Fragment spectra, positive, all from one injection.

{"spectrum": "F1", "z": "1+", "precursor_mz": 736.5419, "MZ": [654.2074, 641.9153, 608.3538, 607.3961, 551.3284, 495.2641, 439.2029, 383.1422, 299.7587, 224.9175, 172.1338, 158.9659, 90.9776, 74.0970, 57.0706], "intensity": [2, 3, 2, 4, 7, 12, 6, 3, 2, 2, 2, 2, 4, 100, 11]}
Unassigned. Eluted at 7.6 min.

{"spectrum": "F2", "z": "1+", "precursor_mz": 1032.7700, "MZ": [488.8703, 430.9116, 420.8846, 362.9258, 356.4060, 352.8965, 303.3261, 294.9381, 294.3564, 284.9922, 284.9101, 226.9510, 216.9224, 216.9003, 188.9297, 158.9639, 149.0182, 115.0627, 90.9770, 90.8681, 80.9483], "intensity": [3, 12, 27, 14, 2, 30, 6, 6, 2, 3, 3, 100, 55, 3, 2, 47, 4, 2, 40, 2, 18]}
No annotation. Eluted at 8.0 min.

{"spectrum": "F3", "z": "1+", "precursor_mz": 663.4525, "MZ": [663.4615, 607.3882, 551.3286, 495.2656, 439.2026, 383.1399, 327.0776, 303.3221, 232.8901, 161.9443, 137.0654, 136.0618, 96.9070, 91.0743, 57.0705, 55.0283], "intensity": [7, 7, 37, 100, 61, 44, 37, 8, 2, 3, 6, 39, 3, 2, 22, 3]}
No confident match or formula. Eluted at 7.8 min.

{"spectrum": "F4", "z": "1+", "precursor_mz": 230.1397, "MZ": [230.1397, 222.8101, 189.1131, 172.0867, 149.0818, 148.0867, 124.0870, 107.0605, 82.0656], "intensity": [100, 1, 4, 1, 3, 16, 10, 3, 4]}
The ion is C12H16N5+. Likely class: Diazines. Eluted at 8.1 min.
Peak assignments: 230.1397 = C12H16N5+ (precursor); 189.1131 = C10H13N4+ loss of C2H3N; 172.0867 = C10H10N3+ loss of C2H6N2; 149.0818 = C7H9N4+ loss of C5H7N; 148.0867 = C8H10N3+ loss of C4H6N2; 124.0870 = C6H10N3+ loss of C6H6N2; 107.0605 = C6H7N2+ loss of C6H9N3; 82.0656 = C5H8N+ loss of C7H8N4

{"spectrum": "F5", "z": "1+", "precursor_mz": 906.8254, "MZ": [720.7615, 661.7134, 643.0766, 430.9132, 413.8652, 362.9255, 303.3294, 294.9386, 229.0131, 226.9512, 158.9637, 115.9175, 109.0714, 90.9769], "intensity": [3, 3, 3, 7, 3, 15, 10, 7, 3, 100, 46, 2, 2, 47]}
Unknown. Eluted at 7.0 min.

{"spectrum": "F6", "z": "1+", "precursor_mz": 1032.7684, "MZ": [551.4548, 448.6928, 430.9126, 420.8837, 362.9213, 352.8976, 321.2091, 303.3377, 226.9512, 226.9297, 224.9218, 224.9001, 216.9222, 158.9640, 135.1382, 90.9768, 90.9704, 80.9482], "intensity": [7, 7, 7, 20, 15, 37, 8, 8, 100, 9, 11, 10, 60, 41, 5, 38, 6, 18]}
Unknown. Eluted at 7.5 min.

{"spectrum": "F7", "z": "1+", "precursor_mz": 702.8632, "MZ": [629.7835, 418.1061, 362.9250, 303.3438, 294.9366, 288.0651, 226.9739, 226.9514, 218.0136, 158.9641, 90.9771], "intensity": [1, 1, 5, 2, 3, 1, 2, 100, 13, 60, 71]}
Unknown. Eluted at 7.4 min.

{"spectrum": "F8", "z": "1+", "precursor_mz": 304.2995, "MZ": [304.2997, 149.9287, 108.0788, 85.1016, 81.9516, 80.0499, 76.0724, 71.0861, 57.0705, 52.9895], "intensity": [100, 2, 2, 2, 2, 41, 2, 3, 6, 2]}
Cetylpyridinium, CCCCCCCCCCCCCCCC[n+]1ccccc1 or a close isomer (C21H38N, [M]+). Likely class: Pyridines and derivatives. Eluted at 7.1 min.
Chance of each structure for C21H38N [M]+: Cetylpyridinium, CCCCCCCCCCCCCCCC[n+]1ccccc1 0.97; other 0.03
Peak assignments: 304.2997 = C21H38N+ (precursor); 85.1016 = C6H13+; 80.0499 = C5H6N+; 71.0861 = C5H11+; 57.0705 = C4H9+

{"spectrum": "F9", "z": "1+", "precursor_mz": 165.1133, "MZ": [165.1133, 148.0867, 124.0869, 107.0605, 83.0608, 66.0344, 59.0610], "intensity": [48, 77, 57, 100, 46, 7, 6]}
The ion is C8H13N4+. Eluted at 8.1 min.
Peak assignments: 165.1133 = C8H13N4+ (precursor); 148.0867 = C8H10N3+ loss of NH3; 124.0869 = C6H10N3+ loss of C2H3N; 107.0605 = C6H7N2+ loss of C2H6N2; 83.0608 = C4H7N2+ loss of C4H6N2; 66.0344 = C4H4N+ loss of C4H9N3; 59.0610 = C2H7N2+ loss of C6H6N2

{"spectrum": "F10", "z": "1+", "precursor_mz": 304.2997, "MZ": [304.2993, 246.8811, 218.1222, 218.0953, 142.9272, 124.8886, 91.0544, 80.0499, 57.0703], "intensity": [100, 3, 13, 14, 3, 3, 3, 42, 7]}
The ion is C21H38N+. Likely class: Pyridines and derivatives. Eluted at 7.7 min.
Peak assignments: 304.2993 = C21H38N+ (precursor); 91.0544 = C7H7+; 80.0499 = C5H6N+; 57.0703 = C4H9+

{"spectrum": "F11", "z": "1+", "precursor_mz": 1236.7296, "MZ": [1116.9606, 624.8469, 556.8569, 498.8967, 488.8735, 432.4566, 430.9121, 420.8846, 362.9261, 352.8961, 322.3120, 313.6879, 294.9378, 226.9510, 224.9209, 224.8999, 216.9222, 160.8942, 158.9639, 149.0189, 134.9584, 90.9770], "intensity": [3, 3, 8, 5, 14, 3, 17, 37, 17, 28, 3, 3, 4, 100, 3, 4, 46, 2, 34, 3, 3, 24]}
No confident match or formula. Eluted at 8.0 min.

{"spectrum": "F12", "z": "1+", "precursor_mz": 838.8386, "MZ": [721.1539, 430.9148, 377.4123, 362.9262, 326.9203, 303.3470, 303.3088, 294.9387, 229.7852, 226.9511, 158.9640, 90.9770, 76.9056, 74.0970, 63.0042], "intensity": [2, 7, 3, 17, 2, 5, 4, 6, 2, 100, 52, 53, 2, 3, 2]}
Unassigned. Eluted at 7.2 min.

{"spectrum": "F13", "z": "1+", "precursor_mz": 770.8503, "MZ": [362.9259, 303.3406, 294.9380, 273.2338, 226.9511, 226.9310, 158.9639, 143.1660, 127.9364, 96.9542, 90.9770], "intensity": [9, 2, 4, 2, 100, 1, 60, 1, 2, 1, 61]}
No confident match or formula. Eluted at 7.2 min.

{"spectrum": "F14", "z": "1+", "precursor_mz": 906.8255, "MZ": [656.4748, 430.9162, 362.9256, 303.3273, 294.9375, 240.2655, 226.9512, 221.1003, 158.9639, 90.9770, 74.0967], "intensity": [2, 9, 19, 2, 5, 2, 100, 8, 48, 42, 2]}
No confident match or formula. Eluted at 7.6 min.

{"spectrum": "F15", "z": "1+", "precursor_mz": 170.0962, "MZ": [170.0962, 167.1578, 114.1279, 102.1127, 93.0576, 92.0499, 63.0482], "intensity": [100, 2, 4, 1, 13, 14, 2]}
The ion is C12H12N+. Likely class: Benzene and substituted derivatives. Eluted at 7.6 min.
Peak assignments: 170.0962 = C12H12N+ (precursor); 93.0576 = C6H7N+•; 92.0499 = C6H6N+ loss of C6H6

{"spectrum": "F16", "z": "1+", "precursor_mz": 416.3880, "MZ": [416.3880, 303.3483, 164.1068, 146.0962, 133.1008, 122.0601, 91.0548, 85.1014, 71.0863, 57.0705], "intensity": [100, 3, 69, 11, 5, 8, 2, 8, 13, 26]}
Ion C28H50NO+, likely [M+H]+ of C28H49NO; structure open. Eluted at 7.8 min.
Peak assignments: 416.3880 = C28H50NO+ (precursor); 164.1068 = C10H14NO+; 146.0962 = C10H12N+; 133.1008 = C10H13+; 122.0601 = C7H8NO+; 85.1014 = C6H13+; 71.0863 = C5H11+; 57.0705 = C4H9+

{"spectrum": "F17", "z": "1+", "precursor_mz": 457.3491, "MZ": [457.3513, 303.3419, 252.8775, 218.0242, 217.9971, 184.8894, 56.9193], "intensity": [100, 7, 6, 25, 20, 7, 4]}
Unassigned. Eluted at 7.8 min.

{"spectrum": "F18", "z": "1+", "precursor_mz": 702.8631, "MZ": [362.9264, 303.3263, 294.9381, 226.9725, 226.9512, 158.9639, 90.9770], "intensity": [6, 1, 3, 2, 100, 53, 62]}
Unknown. Eluted at 7.6 min.

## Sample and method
Species: Bacillus subtilis
Acquired on: Q Exactive HF
Preparation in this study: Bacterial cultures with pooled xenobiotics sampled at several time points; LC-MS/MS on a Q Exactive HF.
Method: Q Exactive HF
Time: time point 3
Study: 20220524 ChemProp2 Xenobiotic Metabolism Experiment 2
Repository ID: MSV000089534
